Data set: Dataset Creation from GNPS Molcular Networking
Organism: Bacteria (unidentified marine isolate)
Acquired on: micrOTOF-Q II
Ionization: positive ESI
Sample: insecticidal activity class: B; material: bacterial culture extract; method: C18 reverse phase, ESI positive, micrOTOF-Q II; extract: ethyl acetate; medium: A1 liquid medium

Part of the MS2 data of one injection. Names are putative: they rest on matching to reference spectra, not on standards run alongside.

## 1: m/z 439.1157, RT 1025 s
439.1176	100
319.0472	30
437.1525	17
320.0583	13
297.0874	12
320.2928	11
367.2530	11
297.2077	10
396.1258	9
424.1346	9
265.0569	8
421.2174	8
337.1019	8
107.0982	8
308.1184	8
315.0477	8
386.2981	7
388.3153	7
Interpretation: No confident match or formula.

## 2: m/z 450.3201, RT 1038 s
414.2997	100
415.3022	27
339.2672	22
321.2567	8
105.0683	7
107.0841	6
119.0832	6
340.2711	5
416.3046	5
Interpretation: Ion formula C26H44NO5+; adduct and structure open. Likely class: Steroids and steroid derivatives.
Peak formulas, by exact mass: 105.0683 = C8H9+; 107.0841 = C8H11+; 119.0832 = C9H11+; 321.2567 = C24H33+; 339.2672 = C24H35O+; 414.2997 = C26H40NO3+ (loss of 2 H2O)

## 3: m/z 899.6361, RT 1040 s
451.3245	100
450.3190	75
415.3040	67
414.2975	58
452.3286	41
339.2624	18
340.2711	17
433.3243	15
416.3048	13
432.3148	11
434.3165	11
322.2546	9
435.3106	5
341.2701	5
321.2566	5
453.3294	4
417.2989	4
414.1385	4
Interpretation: Ion formula C52H87N2O10+; adduct and structure open. Likely class: Steroids and steroid derivatives.
Peak formulas, by exact mass: 321.2566 = C24H33+; 339.2624 = C19H35N2O3+; 414.1385 = C18H24NO10+; 414.2975 = C26H40NO3+; 415.3040 = C23H43O6+; 417.2989 = C26H41O4+; 433.3243 = C22H45N2O6+; 435.3106 = C26H43O5+; 450.3190 = C26H44NO5+; 451.3245 = C23H47O8+

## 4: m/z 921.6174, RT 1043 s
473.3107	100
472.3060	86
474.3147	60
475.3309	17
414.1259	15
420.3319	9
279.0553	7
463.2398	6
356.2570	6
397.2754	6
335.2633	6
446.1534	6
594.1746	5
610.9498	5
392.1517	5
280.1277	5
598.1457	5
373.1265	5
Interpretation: Ion formula C52H86N2NaO10+; adduct and structure open. This ion alone may not settle the call.
Peak formulas, by exact mass: 280.1277 = C16H19NNaO2+; 335.2633 = C18H36N2NaO2+; 420.3319 = C22H46NO6+

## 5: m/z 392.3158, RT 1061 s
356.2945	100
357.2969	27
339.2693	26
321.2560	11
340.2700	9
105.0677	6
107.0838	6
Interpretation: C24H42NO3+; most likely C24H41NO3 as [M+H]+. No structure assigned. Likely class: Steroids and steroid derivatives.
Ranked candidates for C24H41NO3 [M+H]+: CC(CCC(N)=O)C1CCC2C3CCC4CC(O)CCC4(C)C3CC(O)C12C 0.24; CC(CCC(N)=O)C1CCC2C3C(O)CC4CC(O)CCC4(C)C3CCC12C 0.11; CC(CCC(N)=O)C1CCC2C3CC(O)C4CC(O)CCC4(C)C3CCC12C (in silico) 0.04; other 0.61
Peak formulas, by exact mass: 105.0677 = C8H9+; 107.0838 = C8H11+; 321.2560 = C24H33+ (loss of H9NO3); 339.2693 = C24H35O+ (loss of 2 H2O + NH3); 356.2945 = C24H38NO+ (loss of 2 H2O)

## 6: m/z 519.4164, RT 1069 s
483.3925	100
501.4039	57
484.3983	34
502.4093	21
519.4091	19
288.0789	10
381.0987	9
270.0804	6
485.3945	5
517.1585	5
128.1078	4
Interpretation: C31H55N2O4+; most likely C31H54N2O4 as [M+H]+. No structure assigned. Likely class: Steroids and steroid derivatives.
Ranked candidates for C31H54N2O4 [M+H]+: CC(=O)NCCCCCNC(=O)CCC(C)C1CCC2C3CCC4CC(O)CCC4(C)C3CC(O)C12C (in silico) 0.16; other 0.84
Peak formulas, by exact mass: 128.1078 = C7H14NO+; 483.3925 = C31H51N2O2+ (loss of 2 H2O); 501.4039 = C31H53N2O3+ (loss of H2O); 519.4091 = C31H55N2O4+ precursor

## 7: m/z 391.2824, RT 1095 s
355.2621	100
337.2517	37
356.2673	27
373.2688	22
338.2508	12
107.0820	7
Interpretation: Ion formula C24H39O4+; adduct and structure open. Likely class: Steroids and steroid derivatives.
Peak formulas, by exact mass: 337.2517 = C24H33O+ (loss of 3 H2O); 355.2621 = C24H35O2+ (loss of 2 H2O); 373.2688 = C24H37O3+ (loss of H2O)

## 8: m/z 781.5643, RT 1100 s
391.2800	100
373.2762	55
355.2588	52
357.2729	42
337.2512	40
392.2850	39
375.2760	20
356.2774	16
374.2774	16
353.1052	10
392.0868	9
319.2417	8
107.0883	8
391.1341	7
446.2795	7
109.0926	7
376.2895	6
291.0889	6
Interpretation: Ion formula C48H77O8+; adduct and structure open. Likely class: Steroids and steroid derivatives.
Peak formulas, by exact mass: 319.2417 = C24H31+; 337.2512 = C24H33O+; 355.2588 = C24H35O2+; 375.2760 = C20H39O6+; 391.2800 = C24H39O4+

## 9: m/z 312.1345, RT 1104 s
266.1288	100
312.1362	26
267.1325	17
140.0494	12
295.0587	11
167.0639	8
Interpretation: C17H18N3O3+; most likely C17H17N3O3 as [M+H]+. No structure assigned.
Ranked candidates for C17H17N3O3 [M+H]+: CC(C)C(NC(=O)c1cc2c(cn1)[nH]c1ccccc12)C(=O)O 0.46; other 0.54
Peak formulas, by exact mass: 140.0494 = C10H6N+; 266.1288 = C16H16N3O+ (loss of CH2O2); 312.1362 = C17H18N3O3+ precursor

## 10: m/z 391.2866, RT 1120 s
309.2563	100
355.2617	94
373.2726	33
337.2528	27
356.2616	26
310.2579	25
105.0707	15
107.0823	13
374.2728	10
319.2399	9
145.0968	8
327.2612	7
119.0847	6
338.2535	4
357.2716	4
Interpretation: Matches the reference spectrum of 12-Ketolithocholic acid. Formula C24H38O4, ion [M+H]+, structure CC(CCC(=O)O)C1CCC2C3CCC4CC(O)CCC4(C)C3CC(=O)C12C. (Lipids and lipid-like molecules / Steroids and steroid derivatives).
Peak formulas, by exact mass: 309.2563 = C23H33+ (loss of CH6O4); 319.2399 = C24H31+ (loss of H8O4); 337.2528 = C24H33O+ (loss of 3 H2O); 355.2617 = C24H35O2+ (loss of 2 H2O); 373.2726 = C24H37O3+ (loss of H2O)

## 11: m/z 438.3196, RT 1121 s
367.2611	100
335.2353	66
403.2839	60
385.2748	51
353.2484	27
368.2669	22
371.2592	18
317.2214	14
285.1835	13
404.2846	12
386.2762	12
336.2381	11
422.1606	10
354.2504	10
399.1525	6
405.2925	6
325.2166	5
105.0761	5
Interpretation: C25H44NO5+; most likely C25H40O5 as [M+NH4]+. No structure assigned. Likely class: Steroids and steroid derivatives.
Ranked candidates for C25H40O5 [M+NH4]+: COC(=O)CCC(C)C1CCC2C3C(=O)CC4CC(O)CCC4(C)C3CC(O)C12C 0.43; other 0.57
Peak formulas, by exact mass: 325.2166 = C22H29O2+; 335.2353 = C24H31O+; 353.2484 = C24H33O2+ (loss of CH11NO3); 367.2611 = C25H35O2+ (loss of H9NO3); 371.2592 = C24H35O3+ (loss of CH9NO2); 385.2748 = C25H37O3+ (loss of 2 H2O + NH3); 403.2839 = C25H39O4+ (loss of H2O + NH3)

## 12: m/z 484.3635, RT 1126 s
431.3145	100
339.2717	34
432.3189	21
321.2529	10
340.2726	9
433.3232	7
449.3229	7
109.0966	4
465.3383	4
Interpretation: Ion formula C27H50NO6+; adduct and structure open. Likely class: Steroids and steroid derivatives.
Peak formulas, by exact mass: 321.2529 = C24H33+; 431.3145 = C27H43O4+ (loss of 2 H2O + NH3); 449.3229 = C27H45O5+ (loss of H2O + NH3)

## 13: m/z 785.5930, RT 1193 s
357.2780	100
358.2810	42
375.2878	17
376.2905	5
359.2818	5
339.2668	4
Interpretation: Ion formula C48H81O8+; adduct and structure open. Likely class: Steroids and steroid derivatives.
Ranked candidates for C24H40O4 [2M+H]+: ChenoDeoxyCholic acid, CC(CCC(=O)O)C1CCC2C3C(O)CC4CC(O)CCC4(C)C3CCC12C 0.30; Hyodeoxycholic acid, CC(CCC(=O)O)C1CCC2C3CC(O)C4CC(O)CCC4(C)C3CCC12C 0.06; other 0.64
Peak formulas, by exact mass: 339.2668 = C24H35O+; 357.2780 = C24H37O2+; 375.2878 = C24H39O3+

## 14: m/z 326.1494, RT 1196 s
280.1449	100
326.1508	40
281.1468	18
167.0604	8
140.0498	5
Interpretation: C18H20N3O3+; most likely C18H19N3O3 as [M+H]+. No structure assigned.
Ranked candidates for C18H19N3O3 [M+H]+: CC(C)CC(NC(=O)c1cc2c(cn1)[nH]c1ccccc12)C(=O)O 0.09; CCC(C)C(NC(=O)c1cc2c(cn1)[nH]c1ccccc12)C(=O)O 0.05; other 0.86
Peak formulas, by exact mass: 140.0498 = C10H6N+; 167.0604 = C11H7N2+; 280.1449 = C17H18N3O+ (loss of CH2O2); 326.1508 = C18H20N3O3+ precursor

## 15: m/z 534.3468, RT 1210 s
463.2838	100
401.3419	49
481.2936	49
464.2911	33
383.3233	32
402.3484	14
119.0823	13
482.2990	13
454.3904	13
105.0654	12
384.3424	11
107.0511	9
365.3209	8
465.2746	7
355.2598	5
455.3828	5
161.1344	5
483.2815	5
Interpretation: Ion formula C27H52NO7S+; adduct and structure open. Likely class: Steroids and steroid derivatives.
Peak formulas, by exact mass: 107.0511 = C4H11OS+; 161.1344 = C9H21S+; 355.2598 = C24H35O2+; 365.3209 = C24H45S+; 384.3424 = C23H46NO3+; 401.3419 = C24H49O2S+; 454.3904 = C27H52NO4+ (loss of SO3); 463.2838 = C27H43O4S+ (loss of H9NO3); 481.2936 = C27H45O5S+ (loss of 2 H2O + NH3)

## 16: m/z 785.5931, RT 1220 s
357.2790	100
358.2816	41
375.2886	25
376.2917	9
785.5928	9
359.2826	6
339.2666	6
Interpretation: Ion formula C48H81O8+; adduct and structure open. Likely class: Steroids and steroid derivatives.
Ranked candidates for C24H40O4 [2M+H]+: ChenoDeoxyCholic acid, CC(CCC(=O)O)C1CCC2C3C(O)CC4CC(O)CCC4(C)C3CCC12C 0.30; Hyodeoxycholic acid, CC(CCC(=O)O)C1CCC2C3CC(O)C4CC(O)CCC4(C)C3CCC12C 0.06; other 0.64
Peak formulas, by exact mass: 339.2666 = C24H35O+; 357.2790 = C24H37O2+; 375.2886 = C24H39O3+; 785.5928 = C48H81O8+ precursor

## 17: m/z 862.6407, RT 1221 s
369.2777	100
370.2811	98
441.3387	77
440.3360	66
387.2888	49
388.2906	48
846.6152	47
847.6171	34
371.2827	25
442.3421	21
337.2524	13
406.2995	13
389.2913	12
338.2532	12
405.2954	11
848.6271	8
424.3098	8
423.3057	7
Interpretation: Ion formula C50H88NO10+; adduct and structure open. This ion alone may not settle the call.
Peak formulas, by exact mass: 337.2524 = C24H33O+; 338.2532 = C16H36NO6+; 369.2777 = C25H37O2+; 387.2888 = C25H39O3+; 405.2954 = C25H41O4+; 440.3360 = C25H46NO5+; 848.6271 = C49H86NO10+ (loss of CH2)

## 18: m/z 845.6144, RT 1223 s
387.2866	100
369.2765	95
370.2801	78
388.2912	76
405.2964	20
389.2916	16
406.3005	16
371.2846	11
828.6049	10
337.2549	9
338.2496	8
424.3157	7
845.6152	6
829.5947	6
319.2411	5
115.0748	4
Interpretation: Ion formula C50H85O10+; adduct and structure open. Likely class: Steroids and steroid derivatives.
Ranked candidates for C25H42O5 [2M+H]+: Cholic Acid, Methyl Ester, COC(=O)CCC(C)C1CCC2C3C(O)CC4CC(O)CCC4(C)C3CC(O)C12C 0.30; COC(=O)CCC(C)C1CC(O)C2C3C(O)CC4CC(O)CCC4(C)C3CCC12C 0.04; COC(=O)CCC(C)C1CCC2C3CCC4(O)CC(O)CCC4(C)C3CC(O)C12C 0.03; other 0.63
Peak formulas, by exact mass: 115.0748 = C6H11O2+; 319.2411 = C24H31+; 337.2549 = C17H37O6+; 369.2765 = C25H37O2+; 387.2866 = C25H39O3+; 405.2964 = C25H41O4+; 845.6152 = C50H85O10+ precursor

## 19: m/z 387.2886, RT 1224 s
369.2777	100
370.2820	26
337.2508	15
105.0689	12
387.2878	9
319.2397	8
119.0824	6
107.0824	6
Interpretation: Ion formula C25H39O3+; adduct and structure open. Likely class: Steroids and steroid derivatives. Possibly formed in the source.
Peak formulas, by exact mass: 105.0689 = C8H9+; 319.2397 = C24H31+ (loss of CH8O3); 337.2508 = C24H33O+ (loss of CH6O2); 369.2777 = C25H37O2+ (loss of H2O); 387.2878 = C25H39O3+ precursor

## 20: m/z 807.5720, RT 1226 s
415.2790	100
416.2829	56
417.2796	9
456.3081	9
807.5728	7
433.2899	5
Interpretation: Ion formula C48H80NaO8+; adduct and structure open. Likely class: Steroids and steroid derivatives.

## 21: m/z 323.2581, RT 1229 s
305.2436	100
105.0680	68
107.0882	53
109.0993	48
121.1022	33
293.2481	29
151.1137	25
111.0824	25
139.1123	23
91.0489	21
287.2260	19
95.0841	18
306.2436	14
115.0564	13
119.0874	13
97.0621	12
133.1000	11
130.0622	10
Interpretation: Ion formula C20H35O3+; adduct and structure open.
Peak formulas, by exact mass: 95.0841 = C7H11+; 105.0680 = C8H9+; 109.0993 = C8H13+; 121.1022 = C9H13+; 133.1000 = C10H13+; 139.1123 = C9H15O+; 293.2481 = C19H33O2+ (loss of CH2O); 305.2436 = C20H33O2+ (loss of H2O)

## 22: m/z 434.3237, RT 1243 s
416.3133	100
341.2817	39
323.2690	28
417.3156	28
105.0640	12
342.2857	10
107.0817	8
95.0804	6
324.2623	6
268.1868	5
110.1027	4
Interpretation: [M+H]+ of C26H43NO4: Glycolithocholic acid, CC(CCC(=O)NCC(=O)O)C1CCC2C3CCC4CC(O)CCC4(C)C3CCC12C, or an isomer much like it. Likely class: Steroids and steroid derivatives.
Ranked candidates for C26H43NO4 [M+H]+: Glycolithocholic acid, CC(CCC(=O)NCC(=O)O)C1CCC2C3CCC4CC(O)CCC4(C)C3CCC12C 0.42; other 0.58
Peak formulas, by exact mass: 268.1868 = C15H26NO3+; 323.2690 = C24H35+; 341.2817 = C24H37O+ (loss of C2H7NO3); 416.3133 = C26H42NO3+ (loss of H2O)

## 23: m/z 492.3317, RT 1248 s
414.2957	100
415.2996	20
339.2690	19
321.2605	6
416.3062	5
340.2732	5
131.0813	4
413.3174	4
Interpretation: Ion formula C28H46NO6+; adduct and structure open. Likely class: Steroids and steroid derivatives.
Peak formulas, by exact mass: 321.2605 = C17H37O5+; 339.2690 = C24H35O+

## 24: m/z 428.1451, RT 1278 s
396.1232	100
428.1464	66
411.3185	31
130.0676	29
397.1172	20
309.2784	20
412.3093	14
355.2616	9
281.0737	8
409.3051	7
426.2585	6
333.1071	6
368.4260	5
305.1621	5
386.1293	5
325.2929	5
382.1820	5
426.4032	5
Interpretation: No annotation.

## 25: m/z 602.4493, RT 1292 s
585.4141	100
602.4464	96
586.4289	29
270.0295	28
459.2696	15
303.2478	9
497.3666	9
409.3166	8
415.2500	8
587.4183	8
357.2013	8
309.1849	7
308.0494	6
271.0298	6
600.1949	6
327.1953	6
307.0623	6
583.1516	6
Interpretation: No confident match or formula.

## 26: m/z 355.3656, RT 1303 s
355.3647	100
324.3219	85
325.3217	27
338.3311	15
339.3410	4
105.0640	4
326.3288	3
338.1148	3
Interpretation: C22H47N2O+; most likely C22H46N2O as [M+H]+. No structure assigned.
Peak formulas, by exact mass: 324.3219 = C21H42NO+ (loss of CH5N); 325.3217 = C20H41N2O+ (loss of C2H6); 355.3647 = C22H47N2O+ precursor

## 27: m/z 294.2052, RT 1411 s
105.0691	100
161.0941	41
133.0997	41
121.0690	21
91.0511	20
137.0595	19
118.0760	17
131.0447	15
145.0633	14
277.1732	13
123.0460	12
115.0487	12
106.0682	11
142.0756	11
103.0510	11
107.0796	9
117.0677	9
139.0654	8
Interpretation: Ion formula C17H28NO3+; adduct and structure open.
Peak formulas, by exact mass: 105.0691 = C8H9+; 117.0677 = C9H9+; 133.0997 = C10H13+; 137.0595 = C8H9O2+; 145.0633 = C10H9O+; 161.0941 = C11H13O+

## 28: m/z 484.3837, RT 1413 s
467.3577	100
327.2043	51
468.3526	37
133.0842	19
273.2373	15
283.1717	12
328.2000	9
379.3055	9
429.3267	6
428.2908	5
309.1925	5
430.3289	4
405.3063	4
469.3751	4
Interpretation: Ion formula C24H54NO8+; adduct and structure open. Likely class: Organooxygen compounds.
Peak formulas, by exact mass: 133.0842 = C6H13O3+; 283.1717 = C12H27O7+; 379.3055 = C20H43O6+; 467.3577 = C24H51O8+ (loss of NH3); 468.3526 = C23H50NO8+ (loss of CH4)

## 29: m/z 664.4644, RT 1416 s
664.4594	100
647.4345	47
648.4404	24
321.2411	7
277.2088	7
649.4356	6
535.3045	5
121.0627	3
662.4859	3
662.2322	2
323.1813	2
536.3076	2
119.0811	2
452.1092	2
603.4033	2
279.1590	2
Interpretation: C34H66NO11+; most likely C34H62O11 as [M+NH4]+. No structure assigned.
Ranked candidates for C34H62O11 [M+NH4]+: Oxtoxynol-10, CC(C)(C)CC(C)(C)c1ccc(OCCOCCOCCOCCOCCOCCOCCOCCOCCOCCO)cc1 0.48; CCCCCC(C)(C)c1ccc(OCCOCCOCCOCCOCCOCCOCCOCCOCCOCCO)cc1 0.07; CCCCCCCCc1ccc(OCCOCCOCCOCCOCCOCCOCCOCCOCCOCCO)cc1 0.04; CCCCCCCCc1ccccc1OCCOCCOCCOCCOCCOCCOCCOCCOCCOCCO 0.04; other 0.37
Peak formulas, by exact mass: 121.0627 = C8H9O+; 279.1590 = C16H23O4+; 321.2411 = C20H33O3+; 535.3045 = C26H47O11+; 603.4033 = C32H59O10+ (loss of C2H7NO); 647.4345 = C34H63O11+ (loss of NH3); 664.4594 = C34H66NO11+ precursor
